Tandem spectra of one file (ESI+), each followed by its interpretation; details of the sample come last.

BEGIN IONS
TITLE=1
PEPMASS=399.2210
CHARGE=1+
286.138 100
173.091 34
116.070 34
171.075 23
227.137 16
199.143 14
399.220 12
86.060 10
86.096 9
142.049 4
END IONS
Fragments: 286.138 C12H20N3O5+, 173.091 C7H13N2O3+, 116.070 C5H10NO2+. C18H31N4O6+; most likely C18H30N4O6 as [M+H]+. No structure assigned. Likely class: Carboxylic acids and derivatives. Retention time: 0.6 min. Energy setting: 27.

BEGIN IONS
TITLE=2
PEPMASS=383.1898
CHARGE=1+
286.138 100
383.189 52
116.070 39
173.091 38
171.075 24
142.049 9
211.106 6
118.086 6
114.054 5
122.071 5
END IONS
C17H27N4O6+; most likely C17H26N4O6 as [M+H]+. No structure assigned. Likely class: Carboxylic acids and derivatives. Retention time: 0.6 min. Energy setting: 27.
Chance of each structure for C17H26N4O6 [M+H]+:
O=C(O)C1CCCN1C(=O)CNC(=O)C1CC(O)CN1C(=O)C1CCCN1 (in silico), p=0.22
something else, p=0.78

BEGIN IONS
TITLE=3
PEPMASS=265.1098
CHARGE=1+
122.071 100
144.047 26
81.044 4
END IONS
Ion formula C12H17N4OS+; adduct and structure open. Likely class: Diazines. Retention time: 0.6 min. Energy setting: 27.

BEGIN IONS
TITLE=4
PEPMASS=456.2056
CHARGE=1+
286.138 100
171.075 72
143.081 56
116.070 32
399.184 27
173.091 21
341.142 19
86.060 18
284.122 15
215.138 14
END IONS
Fragment formulas: 286.138 C12H20N3O5+, 171.075 C7H11N2O3+, 143.081 C6H11N2O2+. C19H30N5O8+; most likely C19H29N5O8 as [M+H]+. No structure assigned. Retention time: 0.6 min. Energy setting: 27.
Chance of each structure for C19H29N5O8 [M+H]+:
NCC(=O)N1CC(O)CC1C(=O)N1CC(O)CC1C(=O)NCC(=O)N1CCCC1C(=O)O (in silico), p=0.22
something else, p=0.78

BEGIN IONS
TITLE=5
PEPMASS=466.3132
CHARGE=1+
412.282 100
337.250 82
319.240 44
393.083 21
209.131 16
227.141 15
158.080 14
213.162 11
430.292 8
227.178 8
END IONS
[M+H]+ of glycocholic acid (C26H43NO6); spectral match. C1C(O)CCC2(C)C1CC(O)C1C2CC(O)C2(C)C(C(C)CCC(=O)NCC(=O)O)CCC12 A positional isomer or stereoisomer could give the same spectrum. Belongs to Steroids and steroid derivatives. Retention time: 0.9 min. Energy setting: 27.

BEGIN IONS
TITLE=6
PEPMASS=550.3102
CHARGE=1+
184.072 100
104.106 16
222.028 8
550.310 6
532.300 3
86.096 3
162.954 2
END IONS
Ion formula C26H49NO9P+; adduct and structure open. Likely class: Glycerophospholipids. Retention time: 0.9 min. Energy setting: 27.

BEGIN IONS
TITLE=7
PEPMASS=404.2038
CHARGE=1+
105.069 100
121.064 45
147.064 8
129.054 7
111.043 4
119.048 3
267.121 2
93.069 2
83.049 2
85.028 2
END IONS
Fragments: 147.064 C6H11O4+, 121.064 C8H9O+, 105.069 C8H9+. C22H30NO6+; most likely C22H26O6 as [M+NH4]+. No structure assigned. Retention time: 0.9 min. Energy setting: 27.
Chance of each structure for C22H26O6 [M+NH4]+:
Cc1ccc(C2OC3COC(c4ccc(C)cc4)OC3C(C(O)CO)O2)cc1, p=0.47
Cc1ccc(C2OCC(C(O)C(O)C3COC(c4ccc(C)cc4)O3)O2)cc1, p=0.09
Cc1ccccc1C1OC2COC(c3ccccc3C)OC2C(C(O)CO)O1, p=0.04
Cc1ccc(C2OCC(C3OC(c4ccc(C)cc4)OC3C(O)CO)O2)cc1, p=0.03
something else, p=0.37

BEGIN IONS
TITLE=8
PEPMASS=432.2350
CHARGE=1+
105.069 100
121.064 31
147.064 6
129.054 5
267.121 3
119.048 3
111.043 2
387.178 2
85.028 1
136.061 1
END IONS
C24H34NO6+; most likely C24H30O6 as [M+NH4]+. No structure assigned. Retention time: 0.9 min. Energy setting: 27.

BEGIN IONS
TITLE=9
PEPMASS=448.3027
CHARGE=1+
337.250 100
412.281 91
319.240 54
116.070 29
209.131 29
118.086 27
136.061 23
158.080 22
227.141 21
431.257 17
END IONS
Ion formula probably C26H42NO5+. This ion alone may not settle the call. Retention time: 0.9 min. Energy setting: 27.

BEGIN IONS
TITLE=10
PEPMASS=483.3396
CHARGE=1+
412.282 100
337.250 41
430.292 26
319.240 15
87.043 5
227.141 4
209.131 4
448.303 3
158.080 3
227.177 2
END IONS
Peaks explained: 412.282 C26H38NO3+, 337.250 C24H33O+, 319.240 C24H31+, 227.141 C16H19O+, 209.131 C16H17+, 158.080 C7H12NO3+. [M+NH4]+ of C26H43NO6. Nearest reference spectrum glycocholic acid, CC(CCC(=O)NCC(=O)O)C1CCC2C3C(O)CC4CC(O)CCC4(C)C3CC(O)C12C; the fit is partial, so an isomer is as likely. (Steroids and steroid derivatives). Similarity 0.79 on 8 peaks. Retention time: 0.9 min. Energy setting: 27.

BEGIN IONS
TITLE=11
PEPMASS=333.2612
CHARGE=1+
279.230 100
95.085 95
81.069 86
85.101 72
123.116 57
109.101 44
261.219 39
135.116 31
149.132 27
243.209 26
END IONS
C18H37O5+; most likely C18H36O5 as [M+H]+. No structure assigned. Likely class: Fatty Acyls. Retention time: 1.0 min. Energy setting: 27.
Chance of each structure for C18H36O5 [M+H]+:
CCCCCC(O)C(O)CC(O)CCCCCCCCC(=O)O (in silico), p=0.05
9,10,13-trihydroxystearic acid, CCCCCC(O)CCC(O)C(O)CCCCCCCC(=O)O, p=0.04
9,12,13-trihydroxyoctadecanoic acid, CCCCCC(O)C(O)CCC(O)CCCCCCCC(=O)O (in silico), p=0.03
something else, p=0.88

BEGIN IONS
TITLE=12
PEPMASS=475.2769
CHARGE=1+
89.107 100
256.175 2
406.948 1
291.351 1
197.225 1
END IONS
Ion formula C24H40N2NaO6+; adduct and structure open. This ion alone may not settle the call. Retention time: 1.1 min. Energy setting: 27.

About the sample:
Organism: Helicoverpa armigera
Acquired on: Thermo Fusion Tribrid Orbitrap
Medium: artificial diet
Material: whole larvae
Time: mid response (12-24 h)
Method: positive mode
Treatment: artificial diet with rCanPI-7 protease inhibitor
Run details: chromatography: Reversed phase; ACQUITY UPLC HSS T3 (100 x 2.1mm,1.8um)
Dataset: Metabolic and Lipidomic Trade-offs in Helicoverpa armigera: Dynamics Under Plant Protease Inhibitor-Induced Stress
